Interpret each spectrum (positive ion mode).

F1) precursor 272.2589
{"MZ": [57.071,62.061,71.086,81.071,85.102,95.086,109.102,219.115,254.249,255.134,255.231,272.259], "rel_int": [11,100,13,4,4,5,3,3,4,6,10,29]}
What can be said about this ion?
N-acylethanolamine; NAE 14:0; C16H33NO2; [M+H]+. The spectrum gives chain length, not branching or attachment site. RT 23.1 min.
Annotated peaks: 57.071 C4H9+; 62.061 C2H8NO+; 71.086 C5H11+; 81.071 C6H9+; 85.102 C6H13+; 95.086 C7H11+; 254.249 C16H32NO+ (loss of H2O); 272.259 C16H34NO2+ (precursor)

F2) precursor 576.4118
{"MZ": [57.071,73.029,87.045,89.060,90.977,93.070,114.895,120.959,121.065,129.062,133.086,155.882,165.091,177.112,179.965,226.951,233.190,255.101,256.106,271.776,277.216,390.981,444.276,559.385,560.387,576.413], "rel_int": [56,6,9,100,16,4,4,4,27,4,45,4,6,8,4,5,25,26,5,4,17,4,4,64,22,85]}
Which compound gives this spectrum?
C30H58NO9+; most likely C30H54O9 as [M+NH4]+. No structure assigned. (p = 0.94). RT 23.1 min.
Annotated peaks: 57.071 C4H9+; 73.029 C3H5O2+; 87.045 C4H7O2+; 89.060 C4H9O2+; 121.065 C8H9O+; 133.086 C6H13O3+; 165.091 C10H13O2+; 177.112 C8H17O4+; 233.190 C16H25O+; 559.385 C30H55O9+ (loss of NH3); 576.413 C30H58NO9+ (precursor)
Structure candidates for C30H54O9 [M+NH4]+, most likely first: Anapoe-X-114, CC(C)(C)CC(C)(C)c1ccc(OCCOCCOCCOCCOCCOCCOCCOCCO)cc1, p=53%; CCCCCCCCc1ccc(OCCOCCOCCOCCOCCOCCOCCOCCO)cc1, p=11%; not listed, p=36%

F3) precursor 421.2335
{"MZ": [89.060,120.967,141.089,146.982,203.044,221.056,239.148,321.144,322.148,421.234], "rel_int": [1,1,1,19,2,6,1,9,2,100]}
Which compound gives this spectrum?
C18H39NaO7P+; most likely C18H39O7P as [M+Na]+. No structure assigned. Class: Organic phosphoric acids and derivatives. (p = 1.00). RT 23.1 min.
Annotated peaks: 141.089 C6H14NaO2+; 146.982 C2H5NaO4P+; 221.056 C6H15NaO5P+; 421.234 C18H39NaO7P+ (precursor)
Structure candidates for C18H39O7P [M+Na]+, most likely first: Tri(butoxyethyl)phosphate, CCCCOCCOP(=O)(OCCOCCCC)OCCOCCCC, p=17%; not listed, p=83%

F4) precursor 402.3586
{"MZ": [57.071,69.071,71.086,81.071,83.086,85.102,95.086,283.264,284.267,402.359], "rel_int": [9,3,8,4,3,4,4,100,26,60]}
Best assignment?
Composition C23H48NO4+; not identified further. (p = 0.99). RT 23.2 min.
Annotated peaks: 57.071 C4H9+; 71.086 C5H11+; 85.102 C6H13+; 283.264 C18H35O2+; 402.359 C23H48NO4+ (precursor)
Structure candidates for C23H48NO4 [M]+, most likely first: 2-hexadecanoyloxyethyl-bis(2-hydroxyethyl)-methylazanium, CCCCCCCCCCCCCCCC(=O)OCC[N+](C)(CCO)CCO, p=37%; not listed, p=63%

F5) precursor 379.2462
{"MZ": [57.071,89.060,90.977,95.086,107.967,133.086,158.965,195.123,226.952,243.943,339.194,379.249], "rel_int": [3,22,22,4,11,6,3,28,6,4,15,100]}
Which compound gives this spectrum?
Composition C20H36NaO5+; not identified further. Another ion of the same compound would help confirm this. (p = 0.93). RT 23.2 min.
Annotated peaks: 57.071 C4H9+; 95.086 C7H11+; 195.123 C8H19O5+; 379.249 C20H36NaO5+ (precursor)

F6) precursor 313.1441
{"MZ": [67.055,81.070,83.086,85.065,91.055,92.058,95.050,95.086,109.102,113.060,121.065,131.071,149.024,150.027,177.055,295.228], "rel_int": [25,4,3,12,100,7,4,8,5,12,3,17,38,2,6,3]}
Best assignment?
C19H21O4+; most likely C19H20O4 as [M+H]+. No structure assigned. (p = 0.98). RT 23.3 min.
Annotated peaks: 67.055 C5H7+; 81.070 C6H9+; 85.065 C5H9O+; 91.055 C7H7+; 95.086 C7H11+; 109.102 C8H13+; 113.060 C6H9O2+; 131.071 C6H11O3+; 149.024 C8H5O3+; 177.055 C10H9O3+
Structure candidates for C19H20O4 [M+H]+, most likely first: Benzyl butyl phthalate, CCCCOC(=O)c1ccccc1C(=O)OCc1ccccc1, p=45%; not listed, p=55%

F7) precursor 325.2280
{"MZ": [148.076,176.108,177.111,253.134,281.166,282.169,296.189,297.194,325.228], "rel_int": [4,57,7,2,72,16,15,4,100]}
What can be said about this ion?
Composition C21H29N2O+; not identified further. Class: Benzene and substituted derivatives. (p = 1.00). RT 23.3 min.
Annotated peaks: 148.076 C9H10NO+; 176.108 C11H14NO+; 281.166 C18H21N2O+ (loss of C3H8); 296.189 C19H24N2O+•; 325.228 C21H29N2O+ (precursor)

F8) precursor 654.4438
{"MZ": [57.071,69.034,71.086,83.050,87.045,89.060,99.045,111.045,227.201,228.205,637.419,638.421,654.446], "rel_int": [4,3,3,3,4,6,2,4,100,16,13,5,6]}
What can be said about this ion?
C32H64NO12+; most likely C32H60O12 as [M+NH4]+. No structure assigned. (p = 0.88). RT 23.3 min.
Annotated peaks: 57.071 C4H9+; 87.045 C4H7O2+; 89.060 C4H9O2+; 227.201 C14H27O2+; 637.419 C32H61O12+ (loss of NH3); 654.446 C32H64NO12+ (precursor)
Structure candidates for C32H60O12 [M+NH4]+, most likely first: CCCCCCCCCCCC(=O)OCCOCCOCCOCCOCCOCCOCCOC(=O)CCCCC(=O)O, p=10%; CCCCCCCCCCCC(=O)OCCOCCOCCOCCOCCOCCOCCOC1COC2C(O)COC12 (in silico), p=3%; not listed, p=87%

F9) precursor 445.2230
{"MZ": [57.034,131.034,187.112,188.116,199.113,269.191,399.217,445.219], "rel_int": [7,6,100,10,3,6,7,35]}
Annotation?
C25H33O7+; most likely C25H32O7 as [M+H]+. No structure assigned. Class: Prenol lipids. (p = 0.74). RT 23.4 min.
Annotated peaks: 57.034 C3H5O+; 131.034 C5H7O4+; 187.112 C13H15O+; 269.191 C19H25O+; 399.217 C24H31O5+ (loss of CH2O2)

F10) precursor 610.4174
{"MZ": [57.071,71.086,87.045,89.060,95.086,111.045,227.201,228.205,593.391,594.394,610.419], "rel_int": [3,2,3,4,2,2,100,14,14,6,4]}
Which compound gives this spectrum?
C30H60NO11+; most likely C30H56O11 as [M+NH4]+. No structure assigned. (p = 0.93). RT 23.4 min.
Annotated peaks: 227.201 C14H27O2+; 593.391 C30H57O11+ (loss of NH3); 610.419 C30H60NO11+ (precursor)
Structure candidates for C30H56O11 [M+NH4]+, most likely first: CCCCCCCCCCCC(=O)OCCOCCOCCOCCOCCOCCOC(=O)CCCCC(=O)O, p=16%; not listed, p=84%

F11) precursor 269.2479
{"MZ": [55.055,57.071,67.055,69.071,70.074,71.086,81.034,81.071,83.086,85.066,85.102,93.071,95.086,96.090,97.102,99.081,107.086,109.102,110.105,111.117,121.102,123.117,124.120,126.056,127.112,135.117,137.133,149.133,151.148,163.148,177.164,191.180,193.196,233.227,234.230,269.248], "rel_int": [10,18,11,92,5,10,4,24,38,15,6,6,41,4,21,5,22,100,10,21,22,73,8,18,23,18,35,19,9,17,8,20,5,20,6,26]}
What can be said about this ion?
C17H33O2+; most likely C17H32O2 as [M+H]+. No structure assigned. (p = 0.86). RT 23.4 min.
Annotated peaks: 55.055 C4H7+; 57.071 C4H9+; 67.055 C5H7+; 69.071 C5H9+; 71.086 C5H11+; 81.034 C5H5O+; 81.071 C6H9+; 83.086 C6H11+; 85.066 C5H9O+; 85.102 C6H13+; 93.071 C7H9+; 95.086 C7H11+; 97.102 C7H13+; 99.081 C6H11O+; 107.086 C8H11+; 109.102 C8H13+; 111.117 C8H15+; 121.102 C9H13+; 123.117 C9H15+; 127.112 C8H15O+; 135.117 C10H15+; 137.133 C10H17+; 151.148 C11H19+; 191.180 C14H23+ (loss of C3H10O2); 193.196 C14H25+ (loss of C3H8O2); 233.227 C17H29+ (loss of 2 H2O); 269.248 C17H33O2+ (precursor)
Structure candidates for C17H32O2 [M+H]+, most likely first: CC(O)CC1C(C)(O)CCC2C(C)(C)CCCC21C, p=16%; not listed, p=84%

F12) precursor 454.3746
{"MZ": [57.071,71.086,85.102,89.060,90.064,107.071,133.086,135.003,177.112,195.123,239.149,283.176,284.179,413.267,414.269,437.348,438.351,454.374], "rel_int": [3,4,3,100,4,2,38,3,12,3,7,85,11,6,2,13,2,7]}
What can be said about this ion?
C23H52NO7+; most likely C23H48O7 as [M+NH4]+. No structure assigned. Class: Organooxygen compounds. (p = 0.95). RT 23.4 min.
Annotated peaks: 89.060 C4H9O2+; 133.086 C6H13O3+; 177.112 C8H17O4+; 283.176 C12H27O7+; 454.374 C23H52NO7+ (precursor)
Structure candidates for C23H48O7 [M+NH4]+, most likely first: CCCCCCCCCCCOCCOCCOCCOCCOCCOCCO, p=13%; CCCCCCCCCC(C)OCCOCCOCCOCCOCCOCCO (in silico), p=11%; CCCCCCC(CCCC)OCCOCCOCCOCCOCCOCCO, p=3%; CCCCCCCCC(CC)OCCOCCOCCOCCOCCOCCO (in silico), p=3%; not listed, p=70%

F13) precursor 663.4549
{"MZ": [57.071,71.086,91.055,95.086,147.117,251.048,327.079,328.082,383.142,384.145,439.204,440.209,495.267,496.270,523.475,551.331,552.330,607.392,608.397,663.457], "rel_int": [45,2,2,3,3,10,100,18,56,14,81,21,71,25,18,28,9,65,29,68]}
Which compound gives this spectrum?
Tentative: Tris(2,4-di-tert-butylphenyl)phosphate (C42H63O4P, [M+H]+), CC(C)(C)c1ccc(OP(=O)(Oc2ccc(C(C)(C)C)cc2C(C)(C)C)Oc2ccc(C(C)(C)C)cc2C(C)(C)C)c(C(C)(C)C)c1, or a close isomer. RT 23.4 min.
Annotated peaks: 327.079 C18H16O4P+; 383.142 C22H24O4P+; 439.204 C26H32O4P+; 495.267 C30H40O4P+; 551.331 C34H48O4P+; 607.392 C38H56O4P+ (loss of C4H8); 663.457 C42H64O4P+ (precursor)

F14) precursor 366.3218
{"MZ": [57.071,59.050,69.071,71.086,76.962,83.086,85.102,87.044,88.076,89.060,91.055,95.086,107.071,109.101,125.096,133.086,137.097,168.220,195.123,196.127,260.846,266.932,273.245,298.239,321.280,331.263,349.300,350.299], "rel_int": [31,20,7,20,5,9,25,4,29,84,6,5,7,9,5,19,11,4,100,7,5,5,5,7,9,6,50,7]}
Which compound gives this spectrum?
Composition C19H44NO5+; not identified further. Class: Organooxygen compounds. (p = 1.00). RT 23.5 min.
Annotated peaks: 57.071 C4H9+; 59.050 C3H7O+; 69.071 C5H9+; 71.086 C5H11+; 83.086 C6H11+; 85.102 C6H13+; 87.044 C4H7O2+; 91.055 C7H7+; 95.086 C7H11+; 107.071 C4H11O3+; 109.101 C8H13+; 125.096 C8H13O+; 137.097 C9H13O+; 195.123 C8H19O5+; 273.245 C16H33O3+ (loss of C3H11NO2)

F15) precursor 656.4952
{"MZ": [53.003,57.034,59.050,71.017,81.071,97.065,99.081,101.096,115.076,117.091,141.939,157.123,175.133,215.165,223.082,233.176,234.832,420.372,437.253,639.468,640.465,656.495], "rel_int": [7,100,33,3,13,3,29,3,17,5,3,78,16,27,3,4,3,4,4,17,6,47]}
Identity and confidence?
C33H70NO11+; most likely C33H66O11 as [M+NH4]+. No structure assigned. (p = 0.94). RT 23.6 min.
Annotated peaks: 53.003 C3HO+; 57.034 C3H5O+; 59.050 C3H7O+; 81.071 C6H9+; 99.081 C6H11O+; 115.076 C6H11O2+; 117.091 C6H13O2+; 157.123 C9H17O2+; 175.133 C9H19O3+; 215.165 C12H23O3+; 233.176 C12H25O4+; 640.465 C32H66NO11+ (loss of CH4); 656.495 C33H70NO11+ (precursor)
Structure candidates for C33H66O11 [M+NH4]+, most likely first: C=CCOCC(C)OCC(C)OCC(C)OCC(C)OCC(C)OCC(C)OCC(C)OCC(C)OCC(C)OCC(C)O (in silico), p=10%; C=CCOC(C)COC(C)COC(C)COC(C)COC(C)COC(C)COC(C)COC(C)COC(C)COC(C)CO (in silico), p=8%; CCC(C)(C)C(=O)OCC(C)OCC(C)OCC(C)OCC(C)OCC(C)OCC(C)OCC(C)OCC(C)OCC(C)O, p=3%; C=CCOCCCOCCCOCCCOCCCOCCCOCCCOCCCOCCCOCCCOCC(C)O, p=3%; not listed, p=76%

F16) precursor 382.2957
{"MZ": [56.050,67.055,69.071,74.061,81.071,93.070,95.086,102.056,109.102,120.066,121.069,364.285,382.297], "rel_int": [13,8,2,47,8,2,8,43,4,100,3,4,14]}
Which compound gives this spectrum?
Composition C22H40NO4+; not identified further. (p = 1.00). RT 23.6 min.
Annotated peaks: 56.050 C3H6N+; 67.055 C5H7+; 74.061 C3H8NO+; 81.071 C6H9+; 95.086 C7H11+; 102.056 C4H8NO2+; 109.102 C8H13+; 120.066 C4H10NO3+; 382.297 C22H40NO4+ (precursor)

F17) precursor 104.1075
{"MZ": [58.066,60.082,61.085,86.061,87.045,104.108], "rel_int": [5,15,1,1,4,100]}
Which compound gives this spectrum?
Composition C5H14NO+; not identified further. Class: Organonitrogen compounds. May be an in-source fragment. (p = 1.00). RT 23.7 min.
Annotated peaks: 58.066 C3H8N+ (loss of C2H6O); 60.082 C3H10N+ (loss of C2H4O); 104.108 C5H14NO+ (precursor)

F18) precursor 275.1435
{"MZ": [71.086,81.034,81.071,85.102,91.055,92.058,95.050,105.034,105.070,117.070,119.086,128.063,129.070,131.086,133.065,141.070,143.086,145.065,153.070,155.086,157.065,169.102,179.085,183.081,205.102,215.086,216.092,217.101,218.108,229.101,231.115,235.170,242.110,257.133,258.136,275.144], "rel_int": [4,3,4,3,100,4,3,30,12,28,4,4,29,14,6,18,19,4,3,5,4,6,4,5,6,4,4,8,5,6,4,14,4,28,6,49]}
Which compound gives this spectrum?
Composition C20H19O+; not identified further. (p = 1.00). RT 23.7 min.
Annotated peaks: 91.055 C7H7+; 105.034 C7H5O+; 105.070 C8H9+; 117.070 C9H9+; 119.086 C9H11+; 129.070 C10H9+; 131.086 C10H11+; 133.065 C9H9O+; 141.070 C11H9+; 143.086 C11H11+; 145.065 C10H9O+; 155.086 C12H11+; 169.102 C13H13+; 183.081 C13H11O+ (loss of C7H8); 205.102 C16H13+ (loss of C4H6O); 215.086 C17H11+ (loss of C3H8O); 217.101 C17H13+ (loss of C3H6O); 229.101 C18H13+ (loss of C2H6O); 257.133 C20H17+ (loss of H2O); 275.144 C20H19O+ (precursor)

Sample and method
Source: Cyrtopodium glutiniferum
MS platform: Q Exactive Plus
Preparation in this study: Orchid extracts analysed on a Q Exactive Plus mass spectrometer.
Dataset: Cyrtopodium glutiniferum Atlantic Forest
